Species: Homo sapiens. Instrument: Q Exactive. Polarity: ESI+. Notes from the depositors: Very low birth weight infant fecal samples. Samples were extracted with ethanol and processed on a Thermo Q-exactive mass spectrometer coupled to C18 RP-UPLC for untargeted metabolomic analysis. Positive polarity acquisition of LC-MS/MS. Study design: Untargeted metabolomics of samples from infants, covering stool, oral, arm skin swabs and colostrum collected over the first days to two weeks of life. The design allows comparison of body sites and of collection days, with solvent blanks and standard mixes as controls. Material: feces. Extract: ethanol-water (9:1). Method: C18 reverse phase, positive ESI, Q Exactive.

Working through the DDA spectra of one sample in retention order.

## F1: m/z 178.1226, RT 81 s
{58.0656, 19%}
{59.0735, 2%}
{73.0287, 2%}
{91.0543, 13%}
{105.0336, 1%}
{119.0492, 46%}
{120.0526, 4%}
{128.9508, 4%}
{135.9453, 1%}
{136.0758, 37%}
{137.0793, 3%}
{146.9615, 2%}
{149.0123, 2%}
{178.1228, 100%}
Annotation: Ion formula C11H16NO+; adduct and structure open. Estimated probability 1.00.
Peaks: 178.1228 = C11H16NO+ (precursor); 136.0758 = C8H10NO+ (loss of C3H6); 119.0492 = C8H7O+ (loss of C3H9N); 91.0543 = C7H7+ (loss of C4H9NO); 58.0656 = C3H8N+
Possible structures (probability): Deterenol, CC(C)NCC(O)c1ccc(O)cc1 as [M+H-H2O]+: 16%; trimethyl(phenacyl)azanium, C[N+](C)(C)CC(=O)c1ccccc1 as [M]+: 9%; none of these: 75%

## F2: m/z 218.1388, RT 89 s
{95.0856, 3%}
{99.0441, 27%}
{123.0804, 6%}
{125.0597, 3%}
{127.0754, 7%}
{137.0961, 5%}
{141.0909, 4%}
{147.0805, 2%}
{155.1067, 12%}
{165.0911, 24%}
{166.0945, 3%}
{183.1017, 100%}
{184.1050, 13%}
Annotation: C10H20NO4+; most likely C10H16O4 as [M+NH4]+. No structure assigned. Estimated probability 0.99.
Peaks: 183.1017 = C10H15O3+ (loss of H2O + NH3); 165.0911 = C10H13O2+ (loss of 2 H2O + NH3); 155.1067 = C9H15O2+ (loss of CH5NO2); 141.0909 = C8H13O2+ (loss of C2H7NO2); 137.0961 = C9H13O+ (loss of CH7NO3); 127.0754 = C7H11O2+ (loss of C3H9NO2); 123.0804 = C8H11O+ (loss of C2H9NO3); 99.0441 = C5H7O2+
Possible structures for C10H16O4 [M+NH4]+ (probability): 6,9-dioxo-decanoic acid, CC(=O)CCC(=O)CCCCC(=O)O: 18%; none of these: 82%

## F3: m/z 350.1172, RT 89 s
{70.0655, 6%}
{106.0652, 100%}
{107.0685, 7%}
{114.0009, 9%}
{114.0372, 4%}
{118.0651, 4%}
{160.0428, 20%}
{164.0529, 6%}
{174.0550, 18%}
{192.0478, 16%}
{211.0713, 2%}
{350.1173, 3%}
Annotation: [M+H]+, C16H19N3O4S, CC1(C)SC2C(NC(=O)C(N)c3ccccc3)C(=O)N2C1C(=O)O, Ampicillin [level 2].
Peaks: 350.1173 = C16H20N3O4S+ (precursor); 211.0713 = C9H11N2O4+; 192.0478 = C10H10NOS+; 174.0550 = C10H8NO2+; 164.0529 = C9H10NS+; 160.0428 = C6H10NO2S+; 118.0651 = C8H8N+; 114.0372 = C5H8NS+; 114.0009 = C4H4NOS+; 106.0652 = C7H8N+; 70.0655 = C4H8N+

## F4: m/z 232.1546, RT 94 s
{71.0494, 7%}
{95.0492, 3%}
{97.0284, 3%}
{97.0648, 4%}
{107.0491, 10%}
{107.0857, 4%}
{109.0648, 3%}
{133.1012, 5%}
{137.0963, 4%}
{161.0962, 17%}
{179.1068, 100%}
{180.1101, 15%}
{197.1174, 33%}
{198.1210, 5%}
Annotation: C11H22NO4+; most likely C11H18O4 as [M+NH4]+. No structure assigned. Estimated probability 0.99.
Peaks: 197.1174 = C11H17O3+ (loss of H2O + NH3); 179.1068 = C11H15O2+ (loss of 2 H2O + NH3); 161.0962 = C11H13O+ (loss of H9NO3); 133.1012 = C10H13+ (loss of CH9NO4); 107.0491 = C7H7O+; 97.0648 = C6H9O+; 71.0494 = C4H7O+

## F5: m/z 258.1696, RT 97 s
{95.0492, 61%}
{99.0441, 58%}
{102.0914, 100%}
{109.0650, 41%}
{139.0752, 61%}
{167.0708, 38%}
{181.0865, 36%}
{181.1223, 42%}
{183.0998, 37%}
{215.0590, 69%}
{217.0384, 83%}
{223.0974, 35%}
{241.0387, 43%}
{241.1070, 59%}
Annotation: Ion formula C13H24NO4+; adduct and structure open. Estimated probability 0.92.
Peaks: 181.1223 = C11H17O2+ (loss of C2H7NO2); 181.0865 = C10H13O3+ (loss of C3H11NO); 139.0752 = C8H11O2+; 109.0650 = C7H9O+; 99.0441 = C5H7O2+; 95.0492 = C6H7O+

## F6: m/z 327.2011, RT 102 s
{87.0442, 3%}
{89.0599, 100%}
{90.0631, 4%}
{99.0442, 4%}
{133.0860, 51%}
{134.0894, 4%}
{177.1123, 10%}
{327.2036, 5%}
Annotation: C14H30O8, seen as [M+H]+; assigned to heptaethylene glycol, OCCOCCOCCOCCOCCOCCOCCO. Estimated probability 0.99.
Peaks: 327.2036 = C14H31O8+ (precursor); 177.1123 = C8H17O4+; 133.0860 = C6H13O3+; 89.0599 = C4H9O2+
Possible structures for C14H30O8 [M+H]+ (probability): heptaethylene glycol, OCCOCCOCCOCCOCCOCCOCCO: 99%; none of these: 1%

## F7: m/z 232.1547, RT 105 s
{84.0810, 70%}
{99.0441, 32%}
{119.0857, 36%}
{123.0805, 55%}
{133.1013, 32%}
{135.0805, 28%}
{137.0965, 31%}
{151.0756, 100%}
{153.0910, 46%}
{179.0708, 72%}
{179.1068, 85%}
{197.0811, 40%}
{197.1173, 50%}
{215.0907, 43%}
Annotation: Ion formula C11H22NO4+; adduct and structure open. Estimated probability 0.94.
Peaks: 197.1173 = C11H17O3+ (loss of H2O + NH3); 179.1068 = C11H15O2+ (loss of 2 H2O + NH3); 153.0910 = C9H13O2+ (loss of C2H9NO2); 151.0756 = C9H11O2+ (loss of C2H11NO2); 137.0965 = C9H13O+ (loss of C2H9NO3); 135.0805 = C9H11O+ (loss of C2H11NO3); 133.1013 = C10H13+ (loss of CH9NO4); 123.0805 = C8H11O+; 119.0857 = C9H11+; 99.0441 = C5H7O2+

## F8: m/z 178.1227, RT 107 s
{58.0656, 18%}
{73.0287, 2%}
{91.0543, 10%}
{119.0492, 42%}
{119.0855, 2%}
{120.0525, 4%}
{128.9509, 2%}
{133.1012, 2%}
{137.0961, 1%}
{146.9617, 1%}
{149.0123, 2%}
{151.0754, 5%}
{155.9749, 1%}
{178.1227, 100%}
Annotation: Ion formula C11H16NO+; adduct and structure open. Estimated probability 1.00.
Peaks: 178.1227 = C11H16NO+ (precursor); 133.1012 = C10H13+ (loss of CH3NO); 119.0855 = C9H11+ (loss of C2H5NO); 119.0492 = C8H7O+ (loss of C3H9N); 91.0543 = C7H7+ (loss of C4H9NO); 58.0656 = C3H8N+
Possible structures for C11H16NO [M]+ (probability): (3-formylphenyl)methyl-trimethylazanium, C[N+](C)(C)Cc1cccc(C=O)c1: 34%; (2-formylphenyl)methyl-trimethylazanium, C[N+](C)(C)Cc1ccccc1C=O: 27%; trimethyl(phenacyl)azanium, C[N+](C)(C)CC(=O)c1ccccc1: 16%; (4-formylphenyl)methyl-trimethylazanium, C[N+](C)(C)Cc1ccc(C=O)cc1: 4%; none of these: 19%

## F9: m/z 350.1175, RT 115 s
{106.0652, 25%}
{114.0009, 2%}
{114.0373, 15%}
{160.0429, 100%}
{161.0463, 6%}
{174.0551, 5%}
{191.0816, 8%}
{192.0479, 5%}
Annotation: C16H20N3O4S+; most likely C16H19N3O4S as [M+H]+. No structure assigned. Estimated probability 0.97.
Peaks: 192.0479 = C10H10NOS+; 191.0816 = C10H11N2O2+; 174.0551 = C10H8NO2+; 160.0429 = C6H10NO2S+; 114.0373 = C5H8NS+; 106.0652 = C7H8N+
Possible structures for C16H19N3O4S [M+H]+ (probability): Ampicillin, CC1(C)SC2C(NC(=O)C(N)c3ccccc3)C(=O)N2C1C(=O)O: 30%; CC1(C)SC(C2NC(=O)C(c3ccccc3)NC2=O)NC1C(=O)O: 13%; none of these: 57%

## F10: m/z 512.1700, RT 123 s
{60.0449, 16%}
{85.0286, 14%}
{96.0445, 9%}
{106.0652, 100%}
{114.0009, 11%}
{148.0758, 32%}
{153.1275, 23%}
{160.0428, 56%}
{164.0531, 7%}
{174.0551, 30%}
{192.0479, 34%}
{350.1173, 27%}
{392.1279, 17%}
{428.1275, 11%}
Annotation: C22H30N3O9S+; most likely C22H29N3O9S as [M+H]+. No structure assigned. Likely class: Peptidomimetics. Estimated probability 0.94.
Peaks: 428.1275 = C21H22N3O5S+ (loss of CH8O4); 392.1279 = C18H22N3O5S+; 350.1173 = C16H20N3O4S+; 192.0479 = C10H10NOS+; 174.0551 = C10H8NO2+; 164.0531 = C9H10NS+; 160.0428 = C6H10NO2S+; 153.1275 = C10H17O+; 148.0758 = C9H10NO+; 114.0009 = C4H4NOS+; 106.0652 = C7H8N+; 96.0445 = C5H6NO+; 85.0286 = C4H5O2+; 60.0449 = C2H6NO+
Possible structures for C22H29N3O9S [M+H]+ (probability): CC1(C)SC2C(NC(=O)C(NC3OC(CO)C(O)C(O)C3O)c3ccccc3)C(=O)N2C1C(=O)O (in silico): 10%; none of these: 90%

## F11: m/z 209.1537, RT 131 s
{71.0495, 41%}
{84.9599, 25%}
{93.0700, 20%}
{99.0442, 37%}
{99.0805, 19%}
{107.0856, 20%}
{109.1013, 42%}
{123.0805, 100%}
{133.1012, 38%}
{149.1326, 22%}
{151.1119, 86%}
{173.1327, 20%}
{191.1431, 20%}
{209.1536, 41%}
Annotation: Ion formula C13H21O2+; adduct and structure open. Estimated probability 1.00.
Peaks: 209.1536 = C13H21O2+ (precursor); 191.1431 = C13H19O+ (loss of H2O); 173.1327 = C13H17+ (loss of 2 H2O); 151.1119 = C10H15O+ (loss of C3H6O); 149.1326 = C11H17+ (loss of C2H4O2); 133.1012 = C10H13+ (loss of C3H8O2); 123.0805 = C8H11O+ (loss of C5H10O); 109.1013 = C8H13+; 107.0856 = C8H11+; 99.0805 = C6H11O+; 99.0442 = C5H7O2+; 93.0700 = C7H9+; 71.0495 = C4H7O+

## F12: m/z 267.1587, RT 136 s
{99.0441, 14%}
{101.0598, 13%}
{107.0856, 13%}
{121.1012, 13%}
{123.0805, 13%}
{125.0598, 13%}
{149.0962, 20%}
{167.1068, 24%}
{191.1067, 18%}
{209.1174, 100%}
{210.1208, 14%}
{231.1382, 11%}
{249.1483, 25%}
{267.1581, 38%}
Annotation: Ion formula C15H23O4+; adduct and structure open. Estimated probability 1.00.
Peaks: 267.1581 = C15H23O4+ (precursor); 249.1483 = C15H21O3+ (loss of H2O); 231.1382 = C15H19O2+ (loss of 2 H2O); 209.1174 = C12H17O3+ (loss of C3H6O); 191.1067 = C12H15O2+ (loss of C3H8O2); 167.1068 = C10H15O2+; 149.0962 = C10H13O+; 125.0598 = C7H9O2+; 123.0805 = C8H11O+; 121.1012 = C9H13+; 107.0856 = C8H11+; 101.0598 = C5H9O2+; 99.0441 = C5H7O2+

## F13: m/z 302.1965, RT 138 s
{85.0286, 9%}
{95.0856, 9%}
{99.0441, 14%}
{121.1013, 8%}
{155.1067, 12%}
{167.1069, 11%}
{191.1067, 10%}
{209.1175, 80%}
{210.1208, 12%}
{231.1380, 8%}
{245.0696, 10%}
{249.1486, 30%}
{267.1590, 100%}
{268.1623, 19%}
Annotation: C15H28NO5+; most likely C15H24O5 as [M+NH4]+. No structure assigned. Estimated probability 0.96.
Peaks: 267.1590 = C15H23O4+ (loss of H2O + NH3); 249.1486 = C15H21O3+ (loss of 2 H2O + NH3); 231.1380 = C15H19O2+ (loss of H9NO3); 209.1175 = C12H17O3+ (loss of C3H11NO2); 191.1067 = C12H15O2+; 167.1069 = C10H15O2+; 155.1067 = C9H15O2+; 121.1013 = C9H13+; 99.0441 = C5H7O2+; 95.0856 = C7H11+; 85.0286 = C4H5O2+

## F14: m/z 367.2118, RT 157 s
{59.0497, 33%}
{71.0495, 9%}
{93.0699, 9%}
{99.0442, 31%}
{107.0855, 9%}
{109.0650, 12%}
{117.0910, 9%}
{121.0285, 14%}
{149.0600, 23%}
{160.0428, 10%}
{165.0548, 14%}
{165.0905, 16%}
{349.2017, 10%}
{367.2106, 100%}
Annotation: Ion formula C20H31O6+; adduct and structure open. Estimated probability 0.93.
Peaks: 367.2106 = C20H31O6+ (precursor); 349.2017 = C20H29O5+ (loss of H2O); 165.0905 = C10H13O2+; 165.0548 = C9H9O3+; 149.0600 = C9H9O2+; 121.0285 = C7H5O2+; 117.0910 = C6H13O2+; 109.0650 = C7H9O+; 107.0855 = C8H11+; 99.0442 = C5H7O2+; 93.0699 = C7H9+; 71.0495 = C4H7O+; 59.0497 = C3H7O+

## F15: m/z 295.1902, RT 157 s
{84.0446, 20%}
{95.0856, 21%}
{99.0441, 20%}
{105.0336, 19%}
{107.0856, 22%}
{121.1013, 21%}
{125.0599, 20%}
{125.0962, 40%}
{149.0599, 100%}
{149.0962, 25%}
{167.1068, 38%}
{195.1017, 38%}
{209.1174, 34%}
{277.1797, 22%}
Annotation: Ion formula C17H27O4+; adduct and structure open. Estimated probability 0.99.
Peaks: 277.1797 = C17H25O3+ (loss of H2O); 209.1174 = C12H17O3+ (loss of C5H10O); 195.1017 = C11H15O3+; 167.1068 = C10H15O2+; 149.0962 = C10H13O+; 149.0599 = C9H9O2+; 125.0962 = C8H13O+; 125.0599 = C7H9O2+; 121.1013 = C9H13+; 107.0856 = C8H11+; 105.0336 = C7H5O+; 99.0441 = C5H7O2+; 95.0856 = C7H11+

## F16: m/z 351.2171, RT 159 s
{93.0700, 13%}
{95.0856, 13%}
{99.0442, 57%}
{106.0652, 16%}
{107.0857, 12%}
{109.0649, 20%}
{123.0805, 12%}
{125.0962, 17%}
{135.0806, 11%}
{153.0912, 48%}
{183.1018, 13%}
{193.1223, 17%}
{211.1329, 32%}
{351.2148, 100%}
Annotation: Ion formula C20H31O5+; adduct and structure open. Estimated probability 1.00.
Peaks: 351.2148 = C20H31O5+ (precursor); 211.1329 = C12H19O3+; 193.1223 = C12H17O2+; 183.1018 = C10H15O3+; 153.0912 = C9H13O2+; 135.0806 = C9H11O+; 125.0962 = C8H13O+; 123.0805 = C8H11O+; 109.0649 = C7H9O+; 107.0857 = C8H11+; 99.0442 = C5H7O2+; 95.0856 = C7H11+; 93.0700 = C7H9+

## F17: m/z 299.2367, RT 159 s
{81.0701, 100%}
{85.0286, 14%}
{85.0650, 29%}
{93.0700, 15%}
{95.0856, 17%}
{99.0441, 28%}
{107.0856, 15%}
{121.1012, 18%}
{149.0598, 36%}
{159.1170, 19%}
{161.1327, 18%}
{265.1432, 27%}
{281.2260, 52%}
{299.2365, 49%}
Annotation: Ion formula C21H31O+; adduct and structure open. Estimated probability 0.95.
Peaks: 299.2365 = C21H31O+ (precursor); 281.2260 = C21H29+ (loss of H2O); 161.1327 = C12H17+; 159.1170 = C12H15+; 121.1012 = C9H13+; 107.0856 = C8H11+; 95.0856 = C7H11+; 93.0700 = C7H9+; 85.0650 = C5H9O+; 81.0701 = C6H9+
Possible structures (probability): CC(=O)C1CCC2C3CC=C4C=CCCC4(C)C3CCC12C as [M+H]+: 24%; 5beta-pregnan-3,20-dione, CC(=O)C1CCC2C3CCC4CC(=O)CCC4(C)C3CCC12C as [M+H-H2O]+: 7%; none of these: 69%

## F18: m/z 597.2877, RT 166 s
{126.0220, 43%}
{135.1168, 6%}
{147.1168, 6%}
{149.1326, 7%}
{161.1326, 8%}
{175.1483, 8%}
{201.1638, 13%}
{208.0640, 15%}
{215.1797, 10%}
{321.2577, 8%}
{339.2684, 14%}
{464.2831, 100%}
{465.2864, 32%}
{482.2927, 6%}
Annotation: [M+NH4]+ of C26H45NO9S2: Taurochenodeoxycholic acid 3-sulfate, CC(CCC(=O)NCCS(=O)(=O)O)C1CCC2C3C(O)CC4CC(OS(=O)(=O)O)CCC4(C)C3CCC12C, or an isomer much like it. Estimated probability 0.91.
Peaks: 464.2831 = C22H42NO9+; 339.2684 = C24H35O+; 215.1797 = C16H23+; 208.0640 = C7H14NO4S+; 201.1638 = C15H21+; 175.1483 = C13H19+; 161.1326 = C12H17+; 149.1326 = C11H17+; 147.1168 = C11H15+; 135.1168 = C10H15+; 126.0220 = C2H8NO3S+
Possible structures for C26H45NO9S2 [M+NH4]+ (probability): Taurochenodeoxycholic acid 3-sulfate, CC(CCC(=O)NCCS(=O)(=O)O)C1CCC2C3C(O)CC4CC(OS(=O)(=O)O)CCC4(C)C3CCC12C: 38%; Taurochenodeoxycholic acid 7-sulfate, CC(CCC(=O)NCCS(=O)(=O)O)C1CCC2C3C(OS(=O)(=O)O)CC4CC(O)CCC4(C)C3CCC12C: 12%; taurodeoxycholic acid 3-sulfate, CC(CCC(=O)NCCS(=O)(=O)O)C1CCC2C3CCC4CC(OS(=O)(=O)O)CCC4(C)C3CC(O)C12C: 9%; none of these: 41%

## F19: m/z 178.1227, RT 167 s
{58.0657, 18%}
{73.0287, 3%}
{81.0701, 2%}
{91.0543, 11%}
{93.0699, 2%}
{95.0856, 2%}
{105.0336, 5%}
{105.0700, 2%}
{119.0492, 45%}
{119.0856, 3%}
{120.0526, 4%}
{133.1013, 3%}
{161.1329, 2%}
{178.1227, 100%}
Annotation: Ion formula C11H16NO+; adduct and structure open. Estimated probability 1.00.
Peaks: 178.1227 = C11H16NO+ (precursor); 133.1013 = C10H13+ (loss of CH3NO); 119.0856 = C9H11+ (loss of C2H5NO); 119.0492 = C8H7O+ (loss of C3H9N); 105.0336 = C7H5O+ (loss of C4H11N); 95.0856 = C7H11+ (loss of C4H5NO); 93.0699 = C7H9+ (loss of C4H7NO); 91.0543 = C7H7+ (loss of C4H9NO); 58.0657 = C3H8N+
Possible structures for C11H16NO [M]+ (probability): (2-formylphenyl)methyl-trimethylazanium, C[N+](C)(C)Cc1ccccc1C=O: 16%; trimethyl(phenacyl)azanium, C[N+](C)(C)CC(=O)c1ccccc1: 9%; (3-formylphenyl)methyl-trimethylazanium, C[N+](C)(C)Cc1cccc(C=O)c1: 6%; none of these: 69%

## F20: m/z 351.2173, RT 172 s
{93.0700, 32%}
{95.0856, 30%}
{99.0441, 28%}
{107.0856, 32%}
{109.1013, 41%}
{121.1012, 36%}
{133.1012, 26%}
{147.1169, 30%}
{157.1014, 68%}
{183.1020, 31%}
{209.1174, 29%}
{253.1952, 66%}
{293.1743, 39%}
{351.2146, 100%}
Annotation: Ion formula C20H31O5+; adduct and structure open. Estimated probability 1.00.
Peaks: 351.2146 = C20H31O5+ (precursor); 293.1743 = C17H25O4+ (loss of C3H6O); 253.1952 = C19H25+ (loss of CH6O5); 209.1174 = C12H17O3+; 183.1020 = C10H15O3+; 157.1014 = C12H13+; 147.1169 = C11H15+; 133.1012 = C10H13+; 121.1012 = C9H13+; 109.1013 = C8H13+; 107.0856 = C8H11+; 99.0441 = C5H7O2+; 95.0856 = C7H11+; 93.0700 = C7H9+

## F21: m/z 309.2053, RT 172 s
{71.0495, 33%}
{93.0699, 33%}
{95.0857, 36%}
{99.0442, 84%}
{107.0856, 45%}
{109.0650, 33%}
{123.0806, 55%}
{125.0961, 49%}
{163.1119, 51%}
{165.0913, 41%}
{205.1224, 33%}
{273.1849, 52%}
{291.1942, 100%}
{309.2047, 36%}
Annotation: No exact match. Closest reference: FA 18:3;O2 ([M+H-H2O]+ 293.2111), shifted by +15.9949 (+O). Ion formula C18H29O4+. The formula is firmer than the structure.
Peaks: 309.2047 = C18H29O4+ (precursor); 291.1942 = C18H27O3+ (loss of H2O); 205.1224 = C13H17O2+; 165.0913 = C10H13O2+; 163.1119 = C11H15O+; 125.0961 = C8H13O+; 123.0806 = C8H11O+; 109.0650 = C7H9O+; 107.0856 = C8H11+; 99.0442 = C5H7O2+; 95.0857 = C7H11+; 93.0699 = C7H9+; 71.0495 = C4H7O+

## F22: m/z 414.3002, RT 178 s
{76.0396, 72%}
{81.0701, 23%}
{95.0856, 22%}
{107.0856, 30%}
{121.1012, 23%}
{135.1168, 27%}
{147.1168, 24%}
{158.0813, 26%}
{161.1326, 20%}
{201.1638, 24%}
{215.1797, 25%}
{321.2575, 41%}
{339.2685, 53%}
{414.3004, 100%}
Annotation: Ion formula C26H40NO3+; adduct and structure open. Estimated probability 1.00.
Peaks: 414.3004 = C26H40NO3+ (precursor); 339.2685 = C24H35O+ (loss of C2H5NO2); 321.2575 = C24H33+ (loss of C2H7NO3); 215.1797 = C16H23+; 201.1638 = C15H21+; 161.1326 = C12H17+; 158.0813 = C7H12NO3+; 147.1168 = C11H15+; 135.1168 = C10H15+; 121.1012 = C9H13+; 107.0856 = C8H11+; 95.0856 = C7H11+; 81.0701 = C6H9+; 76.0396 = C2H6NO2+

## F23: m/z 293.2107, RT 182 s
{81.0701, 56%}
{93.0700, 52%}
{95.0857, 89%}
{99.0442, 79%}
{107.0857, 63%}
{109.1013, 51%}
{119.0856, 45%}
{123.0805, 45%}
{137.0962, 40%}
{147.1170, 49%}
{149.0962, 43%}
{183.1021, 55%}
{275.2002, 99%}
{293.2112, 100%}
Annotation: Ion formula C18H29O3+; adduct and structure open. Estimated probability 1.00.
Peaks: 293.2112 = C18H29O3+ (precursor); 275.2002 = C18H27O2+ (loss of H2O); 183.1021 = C10H15O3+; 149.0962 = C10H13O+; 147.1170 = C11H15+; 137.0962 = C9H13O+; 123.0805 = C8H11O+; 119.0856 = C9H11+; 109.1013 = C8H13+; 107.0857 = C8H11+; 99.0442 = C5H7O2+; 95.0857 = C7H11+; 93.0700 = C7H9+; 81.0701 = C6H9+

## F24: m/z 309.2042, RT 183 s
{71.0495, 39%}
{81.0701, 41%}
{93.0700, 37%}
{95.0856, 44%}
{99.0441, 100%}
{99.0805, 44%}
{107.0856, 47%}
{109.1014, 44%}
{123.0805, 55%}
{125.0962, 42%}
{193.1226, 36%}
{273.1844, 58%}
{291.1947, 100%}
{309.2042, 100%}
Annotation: Ion formula C18H29O4+; adduct and structure open. Estimated probability 1.00.
Peaks: 309.2042 = C18H29O4+ (precursor); 291.1947 = C18H27O3+ (loss of H2O); 273.1844 = C18H25O2+ (loss of 2 H2O); 193.1226 = C12H17O2+; 125.0962 = C8H13O+; 123.0805 = C8H11O+; 109.1014 = C8H13+; 107.0856 = C8H11+; 99.0805 = C6H11O+; 99.0441 = C5H7O2+; 95.0856 = C7H11+; 93.0700 = C7H9+; 81.0701 = C6H9+; 71.0495 = C4H7O+

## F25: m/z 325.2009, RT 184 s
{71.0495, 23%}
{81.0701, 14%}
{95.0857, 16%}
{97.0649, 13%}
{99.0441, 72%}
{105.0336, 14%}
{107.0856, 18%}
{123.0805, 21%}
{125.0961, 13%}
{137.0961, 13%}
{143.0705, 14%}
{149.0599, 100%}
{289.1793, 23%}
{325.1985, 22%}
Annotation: Ion formula C18H29O5+; adduct and structure open. Estimated probability 0.99.
Peaks: 325.1985 = C18H29O5+ (precursor); 289.1793 = C18H25O3+ (loss of 2 H2O); 149.0599 = C9H9O2+; 143.0705 = C7H11O3+; 137.0961 = C9H13O+; 125.0961 = C8H13O+; 123.0805 = C8H11O+; 107.0856 = C8H11+; 105.0336 = C7H5O+; 99.0441 = C5H7O2+; 97.0649 = C6H9O+; 95.0857 = C7H11+; 81.0701 = C6H9+; 71.0495 = C4H7O+

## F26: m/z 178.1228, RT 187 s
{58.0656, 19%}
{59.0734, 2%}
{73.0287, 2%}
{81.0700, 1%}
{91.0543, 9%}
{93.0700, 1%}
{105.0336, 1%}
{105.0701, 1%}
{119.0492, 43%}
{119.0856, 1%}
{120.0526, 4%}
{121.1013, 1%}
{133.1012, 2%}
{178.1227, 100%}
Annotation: Ion formula C11H16NO+; adduct and structure open. Estimated probability 1.00.
Peaks: 178.1227 = C11H16NO+ (precursor); 119.0492 = C8H7O+ (loss of C3H9N); 91.0543 = C7H7+ (loss of C4H9NO); 58.0656 = C3H8N+
Possible structures for C11H16NO [M]+ (probability): trimethyl(phenacyl)azanium, C[N+](C)(C)CC(=O)c1ccccc1: 37%; (2-formylphenyl)methyl-trimethylazanium, C[N+](C)(C)Cc1ccccc1C=O: 6%; (3-formylphenyl)methyl-trimethylazanium, C[N+](C)(C)Cc1cccc(C=O)c1: 5%; none of these: 52%

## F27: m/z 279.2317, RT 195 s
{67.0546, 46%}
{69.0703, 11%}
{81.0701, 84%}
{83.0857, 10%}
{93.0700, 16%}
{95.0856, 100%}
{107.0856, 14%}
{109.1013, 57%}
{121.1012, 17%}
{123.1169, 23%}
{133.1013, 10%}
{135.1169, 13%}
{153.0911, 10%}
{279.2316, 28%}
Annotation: Ion formula C18H31O2+; adduct and structure open. Likely class: Fatty Acyls. Estimated probability 1.00.
Peaks: 279.2316 = C18H31O2+ (precursor); 153.0911 = C9H13O2+; 135.1169 = C10H15+; 133.1013 = C10H13+; 123.1169 = C9H15+; 121.1012 = C9H13+; 109.1013 = C8H13+; 107.0856 = C8H11+; 95.0856 = C7H11+; 93.0700 = C7H9+; 83.0857 = C6H11+; 81.0701 = C6H9+; 69.0703 = C5H9+; 67.0546 = C5H7+

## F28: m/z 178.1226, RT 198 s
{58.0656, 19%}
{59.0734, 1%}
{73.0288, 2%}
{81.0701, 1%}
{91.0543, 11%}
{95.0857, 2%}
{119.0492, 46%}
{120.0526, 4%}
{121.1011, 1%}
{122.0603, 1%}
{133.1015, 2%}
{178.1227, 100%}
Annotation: Ion formula C11H16NO+; adduct and structure open. Likely class: Benzene and substituted derivatives. Estimated probability 1.00.
Peaks: 178.1227 = C11H16NO+ (precursor); 119.0492 = C8H7O+ (loss of C3H9N); 91.0543 = C7H7+ (loss of C4H9NO); 58.0656 = C3H8N+
Possible structures for C11H16NO [M]+ (probability): (3-formylphenyl)methyl-trimethylazanium, C[N+](C)(C)Cc1cccc(C=O)c1: 34%; (2-formylphenyl)methyl-trimethylazanium, C[N+](C)(C)Cc1ccccc1C=O: 27%; trimethyl(phenacyl)azanium, C[N+](C)(C)CC(=O)c1ccccc1: 16%; (4-formylphenyl)methyl-trimethylazanium, C[N+](C)(C)Cc1ccc(C=O)cc1: 4%; none of these: 19%

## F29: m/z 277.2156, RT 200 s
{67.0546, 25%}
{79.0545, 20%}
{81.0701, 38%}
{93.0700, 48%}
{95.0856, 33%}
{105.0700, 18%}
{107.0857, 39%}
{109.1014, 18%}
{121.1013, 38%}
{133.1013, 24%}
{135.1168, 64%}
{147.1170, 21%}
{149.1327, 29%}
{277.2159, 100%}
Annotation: Ion formula C18H29O2+; adduct and structure open. Likely class: Fatty Acyls. Estimated probability 1.00.
Peaks: 277.2159 = C18H29O2+ (precursor); 149.1327 = C11H17+; 147.1170 = C11H15+; 135.1168 = C10H15+; 133.1013 = C10H13+; 121.1013 = C9H13+; 109.1014 = C8H13+; 107.0857 = C8H11+; 105.0700 = C8H9+; 95.0856 = C7H11+; 93.0700 = C7H9+; 81.0701 = C6H9+; 79.0545 = C6H7+; 67.0546 = C5H7+

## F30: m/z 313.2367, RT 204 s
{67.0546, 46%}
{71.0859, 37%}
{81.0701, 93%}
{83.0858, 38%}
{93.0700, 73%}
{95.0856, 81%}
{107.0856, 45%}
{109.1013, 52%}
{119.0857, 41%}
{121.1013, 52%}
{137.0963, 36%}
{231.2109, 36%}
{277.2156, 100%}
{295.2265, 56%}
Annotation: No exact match. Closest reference: FA 18:2;O3 ([M+H-H2O]+ 311.2217), shifted by +2.0157 (+H2). Ion formula C18H33O4+. Suggests two more hydrogens (a reduced form). The formula is firmer than the structure.
Peaks: 295.2265 = C18H31O3+ (loss of H2O); 277.2156 = C18H29O2+ (loss of 2 H2O); 231.2109 = C17H27+ (loss of CH6O4); 137.0963 = C9H13O+; 121.1013 = C9H13+; 119.0857 = C9H11+; 109.1013 = C8H13+; 107.0856 = C8H11+; 95.0856 = C7H11+; 93.0700 = C7H9+; 83.0858 = C6H11+; 81.0701 = C6H9+; 71.0859 = C5H11+; 67.0546 = C5H7+
